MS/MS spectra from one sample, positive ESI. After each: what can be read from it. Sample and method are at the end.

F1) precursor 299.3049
69.0705 (72%) [C5H9+] / 83.0860 (99%) [C6H11+] / 95.0859 (56%) [C7H11+] / 97.1015 (100%) [C7H13+] / 111.1171 (46%) [C8H15+] / 114.0915 (41%) [C6H12NO+] / 121.1013 (39%) [C9H13+] / 135.1167 (48%) [C10H15+] / 149.1324 (38%) [C11H17+] / 247.2416 (45%)
Annotation: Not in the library, but it fragments like FA 18:1 amide offset by +17.0265 = +H3N. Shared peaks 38, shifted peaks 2. Ion formula C18H39N2O+. Probably ammonia added, most simply the ammonium adduct of the same compound; the site is not known. Retention time: 1.5 min. Collision energy 35.

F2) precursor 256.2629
57.0706 (1%) [C4H9+] / 71.0862 (2%) [C5H11+] / 74.0606 (2%) [C3H8NO+] / 83.0861 (1%) [C6H11+] / 88.0761 (9%) [C4H10NO+] / 102.0916 (6%) [C5H12NO+] / 116.1073 (2%) [C6H14NO+] / 130.1224 (1%) [C7H16NO+] / 144.1386 (1%) [C8H18NO+] / 256.2631 (100%) [precursor]
Annotation: [M+H]+ of Palmitamide (C16H33NO); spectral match. CCCCCCCCCCCCCCCC(N)=O In shorthand, FA 16:0 amide. Branching and double-bond position are not determined by this spectrum. Compound class: Lipids and lipid-like molecules / Fatty Acyls. Retention time: 1.6 min. Collision energy 35.

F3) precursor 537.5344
69.0705 (4%) / 83.0860 (6%) [C6H11+] / 95.0859 (4%) / 97.1015 (6%) [C7H13+] / 111.1170 (3%) / 121.1012 (3%) / 135.1166 (4%) / 149.1323 (3%) / 247.2415 (3%) / 256.2629 (100%) [C16H34NO+]
Annotation: Ion formula C34H69N2O2+; adduct and structure open. Class: Fatty Acyls. Retention time: 1.6 min. Collision energy 35.

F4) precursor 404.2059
69.0341 (14%) [C4H5O+] / 83.0496 (7%) [C5H7O+] / 93.0703 (8%) [C7H9+] / 105.0701 (100%) [C8H9+] / 111.0442 (6%) [C6H7O2+] / 121.0648 (59%) [C8H9O+] / 129.0545 (8%) [C6H9O3+] / 175.0152 (17%) / 275.0674 (8%) / 331.1300 (43%)
Annotation: Likely formula C22H26O6 ([M+NH4]+, ion C22H30NO6+). Retention time: 1.6 min. Collision energy 35.
Ranked candidates for C22H26O6 [M+NH4]+: Cc1ccc(C2OC3COC(c4ccc(C)cc4)OC3C(C(O)CO)O2)cc1, p=47%; Cc1ccc(C2OCC(C(O)C(O)C3COC(c4ccc(C)cc4)O3)O2)cc1, p=9%; Cc1ccccc1C1OC2COC(c3ccccc3C)OC2C(C(O)CO)O1, p=4%; Cc1ccc(C2OCC(C3OC(c4ccc(C)cc4)OC3C(O)CO)O2)cc1, p=3%; something else, p=37%

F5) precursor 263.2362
67.0548 (41%) [C5H7+] / 81.0704 (90%) [C6H9+] / 95.0859 (100%) [C7H11+] / 109.1014 (64%) [C8H13+] / 123.1169 (34%) [C9H15+] / 133.1011 (22%) [C10H13+] / 137.1322 (21%) [C10H17+] / 147.1168 (20%) [C11H15+] / 245.2262 (41%) [C18H29+ loss of H2O] / 263.2364 (61%) [precursor]
Annotation: Ion formula C18H31O+; adduct and structure open. Class: Fatty Acyls. Retention time: 1.6 min. Collision energy 35.

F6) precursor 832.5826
86.0969 (10%) [C5H12N+] / 124.9998 (5%) [C2H6O4P+] / 184.0732 (100%) [C5H15NO4P+]
Annotation: Likely formula C48H82NO8P ([M+H]+, ion C48H83NO8P+). Class: Glycerophospholipids. Retention time: 1.6 min. Collision energy 35.

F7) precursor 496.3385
60.0815 (2%) / 86.0969 (11%) [C5H12N+] / 104.1072 (41%) [C5H14NO+] / 124.9998 (5%) [C2H6O4P+] / 184.0731 (100%) [C5H15NO4P+] / 313.2729 (4%)
Annotation: Lipid: LPC 16:0 (C24H50NO7P, [M+H]+). The spectrum gives chain length, not branching or attachment site. Retention time: 1.7 min. Collision energy 35.

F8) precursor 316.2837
69.0705 (43%) [C5H9+] / 71.0861 (51%) [C5H11+] / 81.0704 (62%) [C6H9+] / 83.0860 (58%) [C6H11+] / 88.0761 (46%) / 95.0859 (73%) [C7H11+] / 97.1016 (50%) [C7H13+] / 106.0865 (100%) / 109.1014 (58%) [C8H13+] / 123.1170 (40%) [C9H15+]
Annotation: Ion formula C18H38NO3+; adduct and structure open. Retention time: 1.7 min. Collision energy 35.

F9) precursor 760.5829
86.0969 (9%) [C5H12N+] / 124.9997 (5%) [C2H6O4P+] / 184.0506 (3%) / 184.0731 (100%) [C5H15NO4P+]
Annotation: phosphatidylcholine; PC 34:1; C42H82NO8P; [M+H]+. Retention time: 1.8 min. Collision energy 35.

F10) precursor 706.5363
86.0968 (8%) [C5H12N+] / 124.9998 (4%) [C2H6O4P+] / 184.0730 (100%) [C5H15NO4P+]
Annotation: Fragments are those of a phosphatidylcholine. Mass fits PC 30:0, C38H76NO8P, as [M+H]+. Retention time: 1.9 min. Collision energy 35.

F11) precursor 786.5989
86.0968 (9%) [C5H12N+] / 124.9997 (4%) [C2H6O4P+] / 184.0731 (100%) [C5H15NO4P+]
Annotation: PC 36:2, C44H84NO8P, [M+H]+; phosphatidylcholine by its class-specific fragments. Only the total of carbons and double bonds is known. Retention time: 1.9 min. Collision energy 35.

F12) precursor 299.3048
69.0705 (67%) [C5H9+] / 81.0704 (43%) [C6H9+] / 83.0860 (100%) [C6H11+] / 95.0859 (57%) [C7H11+] / 97.1016 (99%) [C7H13+] / 111.1170 (50%) [C8H15+] / 121.1011 (51%) [C9H13+] / 135.1168 (59%) [C10H15+] / 247.2418 (45%) / 282.2787 (46%) [C18H36NO+ loss of NH3]
Annotation: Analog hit: FA 18:1 amide | [M+H]+ | delta +17.0265 | +H3N. 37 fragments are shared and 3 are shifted. That gives C18H39N2O+. Likely change: ammonia added, most simply the ammonium adduct of the same compound. Retention time: 1.9 min. Collision energy 35.

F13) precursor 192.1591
59.0499 (3%) [C3H7O+] / 98.0967 (23%) [C6H12N+ loss of C3H10O3] / 114.0917 (2%) [C6H12NO+ loss of C3H10O2] / 116.1071 (11%) [C6H14NO+ loss of C3H8O2] / 156.1382 (27%) [C9H18NO+ loss of 2 H2O] / 174.1487 (100%) [C9H20NO2+ loss of H2O] / 192.1593 (89%) [precursor]
Annotation: Putatively Triisopropanolamine (C9H21NO3, [M+H]+): CC(O)CN(CC(C)O)CC(C)O. Retention time: 2.0 min. Collision energy 35.

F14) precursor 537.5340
69.0705 (4%) / 83.0860 (5%) [C6H11+] / 95.0858 (3%) / 97.1015 (6%) [C7H13+] / 111.1171 (3%) / 135.1168 (4%) / 149.1324 (3%) / 247.2421 (3%) / 256.2630 (100%) [C16H34NO+] / 282.2784 (3%)
Annotation: Ion formula C34H69N2O2+; adduct and structure open. Class: Fatty Acyls. Retention time: 2.0 min. Collision energy 35.

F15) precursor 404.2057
69.0341 (12%) [C4H5O+] / 83.0496 (7%) [C5H7O+] / 93.0703 (7%) [C7H9+] / 105.0701 (100%) [C8H9+] / 111.0442 (6%) [C6H7O2+] / 121.0648 (56%) [C8H9O+] / 129.0545 (8%) [C6H9O3+] / 175.0152 (15%) / 275.0677 (8%) / 331.1299 (43%)
Annotation: Likely formula C22H26O6 ([M+NH4]+, ion C22H30NO6+). Retention time: 2.0 min. Collision energy 35.
Ranked candidates for C22H26O6 [M+NH4]+: Cc1ccc(C2OC3COC(c4ccc(C)cc4)OC3C(C(O)CO)O2)cc1, p=47%; Cc1ccc(C2OCC(C(O)C(O)C3COC(c4ccc(C)cc4)O3)O2)cc1, p=9%; Cc1ccccc1C1OC2COC(c3ccccc3C)OC2C(C(O)CO)O1, p=4%; Cc1ccc(C2OCC(C3OC(c4ccc(C)cc4)OC3C(O)CO)O2)cc1, p=3%; something else, p=37%

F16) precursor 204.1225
86.0969 (100%) [C5H12N+] / 96.0117 (12%) / 109.0650 (14%) [C7H9O+ loss of C2H9NO3] / 123.1167 (14%) / 141.0915 (20%) [C8H13O2+ loss of CH5NO2] / 151.0762 (22%) [C9H11O2+ loss of 2 H2O + NH3] / 158.1175 (90%) [C8H16NO2+ loss of CH2O2] / 169.0859 (24%) [C9H13O3+ loss of H2O + NH3] / 186.0584 (12%) / 187.1426 (13%)
Annotation: Ion formula C9H18NO4+; adduct and structure open. Retention time: 2.1 min. Collision energy 35.

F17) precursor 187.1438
83.0861 (6%) [C6H11+] / 97.1016 (13%) [C7H13+ loss of C2H6N2O2] / 107.0858 (19%) [C8H11+ loss of CH8N2O2] / 124.1122 (7%) [C8H14N+ loss of CH5NO2] / 125.0961 (25%) [C8H13O+ loss of CH6N2O] / 135.0803 (20%) / 142.1225 (21%) [C8H16NO+ loss of CH3NO] / 152.1068 (5%) [C9H14NO+ loss of H2O + NH3] / 153.0909 (19%) / 170.1174 (100%) [C9H16NO2+ loss of NH3]
Annotation: Ion formula C9H19N2O2+; adduct and structure open. Retention time: 2.1 min. Collision energy 35.
Ranked candidates for C9H18N2O2 [M+H]+: nonanediamide, NC(=O)CCCCCCCC(N)=O, p=37%; something else, p=63%

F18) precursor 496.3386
60.0815 (2%) / 86.0969 (12%) [C5H12N+] / 104.1072 (43%) [C5H14NO+] / 124.9997 (5%) [C2H6O4P+] / 184.0731 (100%) [C5H15NO4P+] / 313.2730 (4%)
Annotation: Level 3: LPC 16:0 | C24H50NO7P | [M+H]+. The spectrum gives chain length, not branching or attachment site. Retention time: 2.1 min. Collision energy 35.

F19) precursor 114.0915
54.9167 (19%) / 70.0659 (100%) [C4H8N+ loss of C2H4O] / 76.9178 (21%) / 88.0762 (26%) [C4H10NO+ loss of C2H2]
Annotation: Ion formula C6H12NO+; adduct and structure open. Retention time: 2.2 min. Collision energy 35.
Ranked candidates for C6H11NO [M+H]+: 2,4,5-trimethyl-2,5-dihydro-1,3-oxazole, CC1=NC(C)OC1C, p=26%; something else, p=74%

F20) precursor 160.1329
58.0660 (52%) [C3H8N+] / 98.0968 (100%) [C6H12N+ loss of C2H6O2] / 116.1072 (46%) [C6H14NO+ loss of C2H4O] / 144.1021 (47%) [C7H14NO2+ loss of CH4] / 145.0321 (46%)
Annotation: Ion formula C8H18NO2+; adduct and structure open. Retention time: 2.3 min. Collision energy 35.

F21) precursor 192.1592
59.0497 (3%) [C3H7O+] / 98.0967 (25%) [C6H12N+ loss of C3H10O3] / 114.0917 (3%) [C6H12NO+ loss of C3H10O2] / 116.1071 (13%) [C6H14NO+ loss of C3H8O2] / 134.1172 (2%) / 156.1381 (29%) [C9H18NO+ loss of 2 H2O] / 174.1487 (100%) [C9H20NO2+ loss of H2O] / 192.1593 (100%) [precursor]
Annotation: [M+H]+, C9H21NO3, CC(O)CN(CC(C)O)CC(C)O, Triisopropanolamine [level 2]. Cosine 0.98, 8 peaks. Retention time: 2.3 min. Collision energy 35.

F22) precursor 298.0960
61.0114 (4%) [C2H5S+] / 97.0287 (3%) [C5H5O2+] / 136.0617 (100%) [C5H6N5+ protonated adenine] / 145.0316 (3%) [C6H9O2S+]
Annotation: Putatively 5'-methylthioadenosine (C11H15N5O3S, [M+H]+): CSCC1OC(n2cnc3c(N)ncnc32)C(O)C1O. Belongs to 5-deoxyribonucleosides. Retention time: 2.4 min. Collision energy 35.

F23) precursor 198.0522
181.0259 (100%) [C5H10O5P+ loss of NH3]
Annotation: Ion formula C5H13NO5P+; adduct and structure open. Class: Organic phosphoric acids and derivatives. Retention time: 2.4 min. Collision energy 35.
Ranked candidates for C5H9O5P [M+NH4]+: O=P12OCC(CO)(CO1)CO2, p=27%; something else, p=73%

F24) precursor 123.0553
80.0500 (7%) [C5H6N+ loss of HNCO] / 96.0447 (3%) [C5H6NO+ loss of HCN] / 106.0290 (1%) [C6H4NO+ loss of NH3] / 123.0554 (100%) [precursor]
Annotation: [M+H]+ of C6H6N2O: Nicotinamide, NC(=O)c1cccnc1. Retention time: 2.4 min. Collision energy 35.
Ranked candidates for C6H6N2O [M+H]+: Nicotinamide, NC(=O)c1cccnc1, p=91%; something else, p=9%

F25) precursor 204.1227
69.0706 (12%) [C5H9+] / 72.0451 (14%) [C3H6NO+] / 73.0655 (21%) [C4H9O+] / 86.0973 (33%) [C5H12N+] / 90.0554 (100%) [C3H8NO2+] / 115.0758 (21%) [C6H11O2+ loss of C3H7NO2] / 158.1181 (31%) [C8H16NO2+ loss of CH2O2] / 159.1018 (9%) [C8H15O3+ loss of CH3NO] / 169.0858 (14%) [C9H13O3+ loss of H2O + NH3] / 186.1137 (11%)
Annotation: Ion formula C9H18NO4+; adduct and structure open. Class: Carboxylic acids and derivatives. Retention time: 2.4 min. Collision energy 35.

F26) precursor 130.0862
51.0743 (12%) / 70.0659 (53%) [C4H8N+ loss of C2H4O2] / 84.0450 (71%) [C4H6NO+ loss of C2H6O] / 87.8836 (14%) / 112.0761 (57%) [C6H10NO+ loss of H2O] / 130.0861 (100%) [precursor]
Annotation: Ion formula C6H12NO2+; adduct and structure open. Retention time: 2.6 min. Collision energy 35.
Ranked candidates for C6H11NO2 [M+H]+: 2-(2-hydroxyethyl)pyrrolidin-3-one, O=C1CCNC1CCO, p=5%; N-ethyl-3-oxobutanamide, CCNC(=O)CC(C)=O, p=4%; 6,8-dioxabicyclo[3.2.1]octan-4-amine, NC1CCC2COC1O2, p=4%; something else, p=87%

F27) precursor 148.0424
85.8895 (6%) / 86.0605 (100%) [C4H8NO+ loss of CH2OS] / 88.0400 (22%) [C3H6NO2+ loss of C2H4S] / 90.0376 (7%) [C3H8NS+ loss of C2H2O2] / 132.1021 (7%) / 133.0322 (8%) / 141.9602 (6%)
Annotation: Ion formula C5H10NO2S+; adduct and structure open. Retention time: 2.7 min. Collision energy 35.

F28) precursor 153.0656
92.0498 (1%) [C6H6N+ loss of CH3NO2] / 110.0602 (2%) [C6H8NO+ loss of HNCO] / 122.0237 (1%) [C6H4NO2+ loss of CH5N] / 126.0551 (1%) [C6H8NO2+ loss of HCN] / 136.0391 (2%) [C7H6NO2+ loss of NH3] / 153.0658 (100%) [precursor]
Annotation: [M+H]+ of C7H8N2O2: N1-Methyl-2-pyridone-5-carboxamide, Cn1cc(C(N)=O)ccc1=O. Class: Pyridines and derivatives. Retention time: 2.7 min. Collision energy 35.
Ranked candidates for C7H8N2O2 [M+H]+: N1-Methyl-2-pyridone-5-carboxamide, Cn1cc(C(N)=O)ccc1=O, p=94%; something else, p=6%

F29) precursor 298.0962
61.0113 (4%) [C2H5S+] / 97.0287 (3%) [C5H5O2+] / 136.0617 (100%) [C5H6N5+ protonated adenine] / 145.0317 (4%) [C6H9O2S+]
Annotation: Putatively 5'-methylthioadenosine (C11H15N5O3S, [M+H]+): CSCC1OC(n2cnc3c(N)ncnc32)C(O)C1O. (Nucleosides, nucleotides, and analogues > 5-deoxyribonucleosides). Retention time: 2.8 min. Collision energy 35.

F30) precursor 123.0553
80.0500 (7%) [C5H6N+ loss of HNCO] / 96.0447 (2%) [C5H6NO+ loss of HCN] / 106.0288 (1%) [C6H4NO+ loss of NH3] / 123.0553 (100%) [precursor]
Annotation: [M+H]+ of C6H6N2O: Nicotinamide, NC(=O)c1cccnc1. Class: Pyridines and derivatives. Retention time: 2.8 min. Collision energy 35.
Ranked candidates for C6H6N2O [M+H]+: Nicotinamide, NC(=O)c1cccnc1, p=91%; something else, p=9%

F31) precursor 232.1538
60.0815 (6%) [C3H10N+] / 85.0289 (100%) [C4H5O2+] / 144.1018 (4%) [C7H14NO2+ loss of C4H8O2] / 173.0807 (17%) [C8H13O4+ loss of C3H9N] / 232.1542 (21%) [precursor]
Annotation: CAR 4:0, C11H22NO4, [M]+ (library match). Branching and the place of the chain on the backbone are not determined. (acylcarnitine). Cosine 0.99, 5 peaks. Retention time: 2.9 min. Collision energy 35.

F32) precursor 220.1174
72.0450 (10%) [C3H6NO+] / 90.0554 (100%) [C3H8NO2+] / 98.0240 (13%) [C4H4NO2+] / 103.0756 (15%) [C5H11O2+ from *C(O)C(C)(C)CO] / 116.0343 (17%) [C4H6NO3+ from *C(=O)NCCC(=O)O] / 124.0757 (17%) [C7H10NO+ loss of C2H8O4] / 142.0860 (12%) [C7H12NO2+ loss of C2H6O3] / 184.0966 (33%) [C9H14NO3+ loss of 2 H2O] / 202.1071 (43%) [C9H16NO4+ loss of H2O] / 220.1177 (17%) [precursor]
Annotation: Level 2: pantothenic acid | C9H17NO5 | [M+H]+ | CC(C)(CO)C(O)C(=O)NCCC(=O)O. Belongs to Organic oxygen compounds > Organooxygen compounds. Retention time: 3.0 min. Collision energy 35.

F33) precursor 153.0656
55.0716 (1%) / 110.0603 (1%) [C6H8NO+ loss of HNCO] / 126.0550 (2%) [C6H8NO2+ loss of HCN] / 136.0392 (3%) [C7H6NO2+ loss of NH3] / 153.0657 (100%) [precursor]
Annotation: Likely formula C7H8N2O2 ([M+H]+, ion C7H9N2O2+). Class: Pyridines and derivatives. Retention time: 3.1 min. Collision energy 35.
Ranked candidates: N1-Methyl-2-pyridone-5-carboxamide, Cn1cc(C(N)=O)ccc1=O as [M+H]+, p=48%; 5-hydroxy-1-methylpyridin-1-ium-3-carboxamide, C[n+]1cc(O)cc(C(N)=O)c1 as [M]+, p=5%; something else, p=47%

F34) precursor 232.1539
60.0815 (6%) [C3H10N+] / 71.0498 (2%) [C4H7O+] / 85.0289 (100%) [C4H5O2+] / 85.0505 (2%) / 144.1018 (4%) [C7H14NO2+ loss of C4H8O2] / 173.0807 (17%) [C8H13O4+ loss of C3H9N] / 232.1542 (22%) [precursor]
Annotation: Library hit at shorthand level: CAR 4:0 | C11H22NO4 | [M]+. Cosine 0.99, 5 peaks. Retention time: 3.3 min. Collision energy 35.

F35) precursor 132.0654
56.0502 (2%) / 58.0660 (2%) / 74.0606 (3%) / 86.0605 (28%) [C4H8NO+ loss of CH2O2] / 88.0397 (12%) [C3H6NO2+ loss of C2H4O] / 90.0322 (2%) / 90.0554 (100%) [C3H8NO2+ loss of C2H2O] / 102.0555 (3%) / 114.0553 (3%) / 132.0658 (6%) [precursor]
Annotation: Likely formula C5H9NO3 ([M+H]+, ion C5H10NO3+). Class: Carboxylic acids and derivatives. Retention time: 3.4 min. Collision energy 35.
Ranked candidates for C5H9NO3 [M+H]+: 4-hydroxyproline, O=C(O)C1CC(O)CN1, p=32%; N-acetylalanine, CC(=O)NC(C)C(=O)O, p=11%; something else, p=57%

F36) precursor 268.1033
136.0617 (100%) [C5H6N5+] / 268.1032 (2%) [precursor]
Annotation: Ion formula C10H14N5O4+; adduct and structure open. Retention time: 3.5 min. Collision energy 35.
Ranked candidates for C10H13N5O4 [M+H]+: Adenosine, Nc1ncnc2c1ncn2C1OC(CO)C(O)C1O, p=27%; 2-(hydroxymethyl)-5-(2-imino-1H-purin-9-yl)oxolane-3,4-diol, N=c1nc2c(c[nH]1)ncn2C1OC(CO)C(O)C1O, p=6%; Nc1nncc2c1ncn2C1OC(CO)C(O)C1O, p=3%; something else, p=64%

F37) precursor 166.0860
103.0544 (3%) / 120.0808 (100%) [C8H10N+ phenylalanine immonium] / 131.0490 (4%) / 166.0861 (3%) [precursor]
Annotation: [M+H]+ of C9H11NO2: Phenylalanine, NC(Cc1ccccc1)C(=O)O. Class: Carboxylic acids and derivatives. Retention time: 3.6 min. Collision energy 35.
Ranked candidates for C9H11NO2 [M+H]+: Phenylalanine, NC(Cc1ccccc1)C(=O)O, p=93%; something else, p=7%

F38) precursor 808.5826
65.9694 (5%) / 86.0970 (11%) [C5H12N+] / 88.8654 (6%) / 111.0399 (5%) / 148.9689 (5%) / 176.1431 (6%) [C12H18N+] / 184.0733 (100%) [C5H15NO4P+] / 262.0503 (9%) / 747.1401 (6%)
Annotation: Level 3: PC 38:5 | C46H82NO8P | [M+H]+. Only the total of carbons and double bonds is known. Retention time: 3.7 min. Collision energy 35.

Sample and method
Species: Mus musculus
Instrument: Thermo Q Exactive Orbitrap
Time: embryonic day 15
Genotype: wild type dam
Treatment: 13C-glucose infusion of dam for 3 hours
Material: fetal brain
Health: normal pregnancy (euglycemic)
Title: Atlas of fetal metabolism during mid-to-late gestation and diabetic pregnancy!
